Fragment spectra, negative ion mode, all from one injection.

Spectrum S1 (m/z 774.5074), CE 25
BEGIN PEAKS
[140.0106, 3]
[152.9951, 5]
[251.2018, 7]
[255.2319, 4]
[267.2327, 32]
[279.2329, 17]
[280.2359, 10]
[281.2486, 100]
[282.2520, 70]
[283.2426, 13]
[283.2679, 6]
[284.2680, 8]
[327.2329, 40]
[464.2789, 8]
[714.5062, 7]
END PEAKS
C44H73NO8P-; most likely C44H74NO8P as [M-H]-. No structure assigned. Estimated probability 0.97. RT 496 s.
Peak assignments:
327.2329: C22H31O2-
283.2426: C21H31-
281.2486: C18H33O2-
279.2329: C18H31O2-
267.2327: C17H31O2-
251.2018: C16H27O2-
152.9951: C3H6O5P-

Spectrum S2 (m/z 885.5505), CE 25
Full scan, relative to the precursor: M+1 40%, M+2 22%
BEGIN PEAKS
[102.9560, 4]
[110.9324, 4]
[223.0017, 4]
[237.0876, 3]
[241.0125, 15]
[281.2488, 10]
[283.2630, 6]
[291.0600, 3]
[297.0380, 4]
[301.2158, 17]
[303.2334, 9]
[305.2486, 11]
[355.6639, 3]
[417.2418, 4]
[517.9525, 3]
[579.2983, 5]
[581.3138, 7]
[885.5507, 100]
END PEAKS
PI 38:4, C47H83O13P, [M-H]-; phosphatidylinositol by its class-specific fragments. Sum composition; the individual chains are not resolved. RT 489 s.
Peak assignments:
885.5507: C47H82O13P- precursor
417.2418: C21H38O6P-
305.2486: C20H33O2-
303.2334: C20H31O2-
297.0380: C9H14O9P-
283.2630: C18H35O2-
281.2488: C18H33O2-
241.0125: C6H10O8P-
223.0017: C6H8O7P-

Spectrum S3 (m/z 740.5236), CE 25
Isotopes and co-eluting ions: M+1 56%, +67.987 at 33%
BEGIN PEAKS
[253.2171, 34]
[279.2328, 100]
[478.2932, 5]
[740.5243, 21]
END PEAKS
Ion formula C41H75NO8P-; adduct and structure open. Estimated probability 1.00. RT 468 s.
Peak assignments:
740.5243: C41H75NO8P- precursor
478.2932: C23H45NO7P-
279.2328: C18H31O2-
253.2171: C16H29O2-

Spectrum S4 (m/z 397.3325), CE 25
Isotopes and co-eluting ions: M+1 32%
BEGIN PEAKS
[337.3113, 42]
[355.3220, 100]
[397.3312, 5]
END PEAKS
Ion formula C24H45O4-; adduct and structure open. Estimated probability 1.00. RT 457 s.
Peak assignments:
397.3312: C24H45O4- precursor
355.3220: C22H43O3-
337.3113: C22H41O2-

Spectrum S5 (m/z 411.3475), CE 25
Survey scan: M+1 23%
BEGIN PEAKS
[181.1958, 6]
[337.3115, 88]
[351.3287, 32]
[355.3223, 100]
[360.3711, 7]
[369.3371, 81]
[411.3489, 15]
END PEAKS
Ion formula C25H47O4-; adduct and structure open. Class: Fatty Acyls. Estimated probability 1.00. RT 497 s.
Peak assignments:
411.3489: C25H47O4- precursor
369.3371: C23H45O3-
355.3223: C22H43O3-
337.3115: C22H41O2-
181.1958: C13H25-

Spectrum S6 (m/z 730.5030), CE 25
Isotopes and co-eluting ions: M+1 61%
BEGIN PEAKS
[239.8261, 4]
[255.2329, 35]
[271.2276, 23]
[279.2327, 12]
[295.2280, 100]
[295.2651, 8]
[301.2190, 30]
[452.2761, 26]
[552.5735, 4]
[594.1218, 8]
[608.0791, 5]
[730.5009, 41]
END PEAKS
Lipid PE 34:2;O (C39H74NO9P, [M-H]-); chains and positions are not fixed. Estimated probability 0.92. RT 471 s.
Peak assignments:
730.5009: C39H73NO9P- precursor
295.2280: C18H31O3-
279.2327: C18H31O2-
271.2276: C16H31O3-
255.2329: C16H31O2-

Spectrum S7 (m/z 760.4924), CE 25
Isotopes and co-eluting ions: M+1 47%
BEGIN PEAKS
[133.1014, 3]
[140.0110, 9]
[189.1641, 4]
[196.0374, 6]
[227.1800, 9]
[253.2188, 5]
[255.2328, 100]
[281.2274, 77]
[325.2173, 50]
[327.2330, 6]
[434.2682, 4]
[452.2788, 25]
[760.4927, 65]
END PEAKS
Ion formula C43H71NO8P-; adduct and structure open. Estimated probability 0.98. RT 478 s.
Peak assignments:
760.4927: C43H71NO8P- precursor
452.2788: C21H43NO7P-
327.2330: C22H31O2-
325.2173: C22H29O2-
281.2274: C21H29-
255.2328: C16H31O2-
227.1800: C17H23-
196.0374: C5H11NO5P-
140.0110: C2H7NO4P-

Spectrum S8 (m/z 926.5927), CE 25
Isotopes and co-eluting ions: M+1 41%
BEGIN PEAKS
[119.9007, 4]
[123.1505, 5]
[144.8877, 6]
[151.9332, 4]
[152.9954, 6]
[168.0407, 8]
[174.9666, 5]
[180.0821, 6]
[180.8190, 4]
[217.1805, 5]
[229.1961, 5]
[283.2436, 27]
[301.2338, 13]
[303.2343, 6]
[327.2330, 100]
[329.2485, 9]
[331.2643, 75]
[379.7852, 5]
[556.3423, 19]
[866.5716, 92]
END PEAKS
Lipid: PC 22:4_22:6 (C52H84NO8P, [M+HCOO]-). RT 489 s.
Peak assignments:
866.5716: C51H81NO8P-
556.3423: C36H46NO4-
331.2643: C22H35O2-
329.2485: C22H33O2-
327.2330: C22H31O2-
283.2436: C21H31-
229.1961: C17H25-
217.1805: C12H25O3-
180.0821: C13H10N-
152.9954: C3H6O5P-

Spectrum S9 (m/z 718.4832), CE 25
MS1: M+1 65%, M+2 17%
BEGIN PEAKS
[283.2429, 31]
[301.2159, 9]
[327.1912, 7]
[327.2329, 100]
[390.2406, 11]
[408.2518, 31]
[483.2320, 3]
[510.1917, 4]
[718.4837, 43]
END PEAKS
Lipid PE O-36:7 (C41H70NO7P, [M-H]-); chains and positions are not fixed. Estimated probability 0.97. RT 479 s.
Peak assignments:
718.4837: C41H69NO7P- precursor
408.2518: C19H39NO6P-
390.2406: C19H37NO5P-
327.2329: C22H31O2-
283.2429: C21H31-

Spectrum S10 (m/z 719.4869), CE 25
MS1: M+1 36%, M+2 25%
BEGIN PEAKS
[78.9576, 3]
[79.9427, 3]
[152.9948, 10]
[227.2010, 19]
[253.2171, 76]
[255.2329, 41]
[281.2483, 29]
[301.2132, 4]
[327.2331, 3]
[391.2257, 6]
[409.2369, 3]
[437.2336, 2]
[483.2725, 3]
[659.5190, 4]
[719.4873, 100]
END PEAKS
phosphatidylglycerol (or its isomer BMP); PG 32:1; C38H73O10P; [M-H]-. RT 460 s.
Peak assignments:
719.4873: C38H72O10P- precursor
391.2257: C19H36O6P-
281.2483: C18H33O2-
255.2329: C16H31O2-
253.2171: C16H29O2-
227.2010: C14H27O2-
152.9948: C3H6O5P-

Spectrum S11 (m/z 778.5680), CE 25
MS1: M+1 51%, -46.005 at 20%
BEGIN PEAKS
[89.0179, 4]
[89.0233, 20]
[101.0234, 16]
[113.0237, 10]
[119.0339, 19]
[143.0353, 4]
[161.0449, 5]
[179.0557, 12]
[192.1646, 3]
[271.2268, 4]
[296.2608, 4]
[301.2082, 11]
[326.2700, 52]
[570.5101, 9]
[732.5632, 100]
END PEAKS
Ion formula C41H80NO12-; adduct and structure open. Estimated probability 0.98. RT 483 s.
Peak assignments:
732.5632: C40H78NO10-
570.5101: C34H68NO5-
326.2700: C19H36NO3-
271.2268: C16H31O3-
179.0557: C6H11O6-
161.0449: C6H9O5-
119.0339: C4H7O4-
113.0237: C5H5O3-
101.0234: C4H5O3-

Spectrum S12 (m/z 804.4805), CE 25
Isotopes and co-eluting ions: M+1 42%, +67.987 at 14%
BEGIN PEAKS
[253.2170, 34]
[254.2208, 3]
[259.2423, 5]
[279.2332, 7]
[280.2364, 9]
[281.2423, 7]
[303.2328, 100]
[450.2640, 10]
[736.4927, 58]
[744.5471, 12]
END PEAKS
Lipid PS 36:4 (C42H74NO10P, [M+Na-2H]-); chains and positions are not fixed. This ion alone may not settle the call. Estimated probability 0.92. RT 475 s.
Peak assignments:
736.4927: C41H71NO8P-
303.2328: C20H31O2-
279.2332: C18H31O2-
259.2423: C19H31-
253.2170: C16H29O2-

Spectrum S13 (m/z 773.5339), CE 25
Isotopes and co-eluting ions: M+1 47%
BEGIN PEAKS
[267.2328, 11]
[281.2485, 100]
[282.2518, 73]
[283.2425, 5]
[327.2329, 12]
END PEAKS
phosphatidylglycerol (or its isomer BMP); PG 18:1_18:1; C42H79O10P; [M-H]-. Double-bond positions are not determined. RT 487 s.
Peak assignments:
327.2329: C22H31O2-
283.2425: C21H31-
281.2485: C18H33O2-
267.2328: C17H31O2-

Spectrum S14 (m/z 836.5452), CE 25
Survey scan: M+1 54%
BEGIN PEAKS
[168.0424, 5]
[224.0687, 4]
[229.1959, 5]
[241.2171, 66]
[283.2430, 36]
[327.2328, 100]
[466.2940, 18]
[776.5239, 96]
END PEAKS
Level 3: PC 15:0_22:6 | C45H78NO8P | [M+HCOO]-. Double-bond positions are not determined. RT 463 s.
Peak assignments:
776.5239: C44H75NO8P-
466.2940: C22H45NO7P-
327.2328: C22H31O2-
283.2430: C21H31-
241.2171: C15H29O2-
229.1959: C17H25-
168.0424: C4H11NO4P-

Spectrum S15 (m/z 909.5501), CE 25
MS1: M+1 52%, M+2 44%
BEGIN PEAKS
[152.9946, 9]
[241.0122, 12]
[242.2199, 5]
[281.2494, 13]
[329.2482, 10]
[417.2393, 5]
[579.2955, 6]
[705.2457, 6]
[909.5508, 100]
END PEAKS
Head-group and chain ions give phosphatidylinositol: PI 18:1_22:5, C49H83O13P, [M-H]-. RT 461 s.
Peak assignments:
909.5508: C49H82O13P- precursor
329.2482: C22H33O2-
241.0122: C6H10O8P-

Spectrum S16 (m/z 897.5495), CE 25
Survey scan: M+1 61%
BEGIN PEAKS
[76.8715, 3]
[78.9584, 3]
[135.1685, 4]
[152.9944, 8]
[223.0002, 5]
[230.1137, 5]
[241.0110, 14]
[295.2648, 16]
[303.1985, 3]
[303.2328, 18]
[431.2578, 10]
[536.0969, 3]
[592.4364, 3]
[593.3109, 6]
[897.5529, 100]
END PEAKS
Fragments are those of a phosphatidylinositol. Mass fits PI 19:1_20:4, C48H83O13P, as [M-H]-. RT 492 s.
Peak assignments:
897.5529: C48H82O13P- precursor
593.3109: C28H50O11P-
431.2578: C29H35O3-
303.2328: C20H31O2-
295.2648: C19H35O2-
241.0110: C6H10O8P-
223.0002: C6H8O7P-
78.9584: O3P-

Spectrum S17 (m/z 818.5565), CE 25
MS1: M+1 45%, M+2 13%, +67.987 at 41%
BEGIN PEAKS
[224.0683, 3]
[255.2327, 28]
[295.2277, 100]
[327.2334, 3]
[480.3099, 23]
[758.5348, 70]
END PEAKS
Lipid PC 34:2;O (C42H80NO9P, [M+HCOO]-); chains and positions are not fixed. Estimated probability 0.99. RT 457 s.
Peak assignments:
758.5348: C41H77NO9P-
480.3099: C23H47NO7P-
295.2277: C18H31O3-
255.2327: C16H31O2-

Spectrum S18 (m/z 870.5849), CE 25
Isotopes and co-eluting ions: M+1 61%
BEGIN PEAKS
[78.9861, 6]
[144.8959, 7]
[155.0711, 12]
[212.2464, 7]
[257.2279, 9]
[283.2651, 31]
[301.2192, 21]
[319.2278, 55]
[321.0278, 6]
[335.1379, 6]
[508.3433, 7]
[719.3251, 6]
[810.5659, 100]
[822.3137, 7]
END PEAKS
Lipid PC 38:4;O (C46H84NO9P, [M+HCOO]-); chains and positions are not fixed. Estimated probability 0.90. RT 453 s.
Peak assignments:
810.5659: C45H81NO9P-
319.2278: C20H31O3-
257.2279: C19H29-
155.0711: C8H11O3-

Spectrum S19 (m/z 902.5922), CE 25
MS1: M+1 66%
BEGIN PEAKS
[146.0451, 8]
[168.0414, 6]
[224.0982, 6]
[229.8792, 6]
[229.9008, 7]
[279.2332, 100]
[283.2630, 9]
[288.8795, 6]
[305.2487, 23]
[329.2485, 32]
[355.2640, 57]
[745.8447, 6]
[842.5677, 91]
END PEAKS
PC 42:8, C50H84NO8P, [M+HCOO]-; phosphatidylcholine by its class-specific fragments. RT 493 s.
Peak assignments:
842.5677: C49H81NO8P-
355.2640: C24H35O2-
329.2485: C22H33O2-
305.2487: C20H33O2-
283.2630: C18H35O2-
279.2332: C18H31O2-
146.0451: C5H8NO4-

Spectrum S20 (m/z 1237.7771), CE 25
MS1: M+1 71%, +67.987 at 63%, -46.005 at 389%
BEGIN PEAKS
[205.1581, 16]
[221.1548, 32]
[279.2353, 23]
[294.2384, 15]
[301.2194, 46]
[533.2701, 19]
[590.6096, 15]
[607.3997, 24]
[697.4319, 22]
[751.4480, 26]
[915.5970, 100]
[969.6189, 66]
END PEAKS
No confident match or formula. RT 486 s.

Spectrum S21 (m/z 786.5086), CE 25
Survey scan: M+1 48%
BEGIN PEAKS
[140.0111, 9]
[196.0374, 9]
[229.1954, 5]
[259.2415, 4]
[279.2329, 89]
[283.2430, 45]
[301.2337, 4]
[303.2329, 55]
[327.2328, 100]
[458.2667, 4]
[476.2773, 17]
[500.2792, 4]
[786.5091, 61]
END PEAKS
Lipid: PE 40:8 (C45H74NO8P, [M-H]-). RT 473 s.
Peak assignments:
786.5091: C45H73NO8P- precursor
500.2792: C25H43NO7P-
476.2773: C23H43NO7P-
327.2328: C22H31O2-
303.2329: C20H31O2-
283.2430: C21H31-
279.2329: C18H31O2-
229.1954: C17H25-
196.0374: C5H11NO5P-
140.0111: C2H7NO4P-

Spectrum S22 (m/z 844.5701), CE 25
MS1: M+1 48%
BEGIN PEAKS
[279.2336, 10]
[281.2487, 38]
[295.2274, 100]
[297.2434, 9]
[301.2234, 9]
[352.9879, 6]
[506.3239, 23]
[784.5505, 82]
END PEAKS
Lipid PC 36:3;O (C44H82NO9P, [M+HCOO]-); chains and positions are not fixed. Estimated probability 0.91. RT 464 s.
Peak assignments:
784.5505: C43H79NO9P-
506.3239: C25H49NO7P-
297.2434: C18H33O3-
295.2274: C18H31O3-
281.2487: C18H33O2-
279.2336: C18H31O2-

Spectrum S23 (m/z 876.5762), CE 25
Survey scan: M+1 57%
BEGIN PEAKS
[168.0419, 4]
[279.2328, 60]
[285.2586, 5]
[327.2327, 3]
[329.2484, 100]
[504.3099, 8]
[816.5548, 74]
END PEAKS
Lipid: PC 18:2_22:5 (C48H82NO8P, [M+HCOO]-). Chain lengths come from the fragments; sn-positions and double-bond positions are open. RT 476 s.
Peak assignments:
816.5548: C47H79NO8P-
504.3099: C25H47NO7P-
329.2484: C22H33O2-
285.2586: C21H33-
279.2328: C18H31O2-

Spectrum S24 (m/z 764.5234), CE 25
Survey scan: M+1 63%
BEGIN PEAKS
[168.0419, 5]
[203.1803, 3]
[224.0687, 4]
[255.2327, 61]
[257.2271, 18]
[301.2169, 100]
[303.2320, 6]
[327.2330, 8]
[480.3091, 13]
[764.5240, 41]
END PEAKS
Ion formula C43H75NO8P-; adduct and structure open. Estimated probability 1.00. RT 472 s.
Peak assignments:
764.5240: C43H75NO8P- precursor
480.3091: C23H47NO7P-
327.2330: C22H31O2-
303.2320: C20H31O2-
301.2169: C20H29O2-
257.2271: C19H29-
255.2327: C16H31O2-
224.0687: C7H15NO5P-

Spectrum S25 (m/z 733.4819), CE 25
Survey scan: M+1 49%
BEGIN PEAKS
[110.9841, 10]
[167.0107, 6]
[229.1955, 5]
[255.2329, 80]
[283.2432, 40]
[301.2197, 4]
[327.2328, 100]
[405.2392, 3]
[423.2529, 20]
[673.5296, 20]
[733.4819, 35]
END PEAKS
CCC=CCC=CCC=CCC=CCC=CCC=CCCC(=O)OC(COC(=O)CCCCCCCCCCCCCCC)COP(=O)(O)OC or a close isomer (C42H71O8P, [M-H]-). Estimated probability 0.98. RT 488 s.
Chance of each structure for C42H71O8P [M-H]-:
CCC=CCC=CCC=CCC=CCC=CCC=CCCC(=O)OC(COC(=O)CCCCCCCCCCCCCCC)COP(=O)(O)OC, p=15%
CCC=CCC=CCC=CCC=CCC=CCC=CCCC(=O)OC(COC(=O)CCCCCCCCCCCCCC)COP(=O)(O)OCC, p=7%
CCC=CCC=CCC=CCC=CCC=CCC=CCCC(=O)OCC(COP(=O)(O)OC)OC(=O)CCCCCCCCCCCCCCC (in silico), p=4%
CCC=CCC=CCC=CCC=CCC=CCCCC(=O)OC(COC(=O)CCCCCCCC=CCCCCCCCC)COP(=O)(O)OC, p=3%
none of these, p=71%
Peak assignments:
733.4819: C42H70O8P- precursor
423.2529: C27H35O4-
327.2328: C22H31O2-
283.2432: C21H31-
255.2329: C16H31O2-
229.1955: C17H25-
167.0107: C4H8O5P-

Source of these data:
Mass spectrometer: Thermo Q Exactive Plus Orbitrap
Method: negative mode, reversed phase C18
Run type: pooled QC
Sample: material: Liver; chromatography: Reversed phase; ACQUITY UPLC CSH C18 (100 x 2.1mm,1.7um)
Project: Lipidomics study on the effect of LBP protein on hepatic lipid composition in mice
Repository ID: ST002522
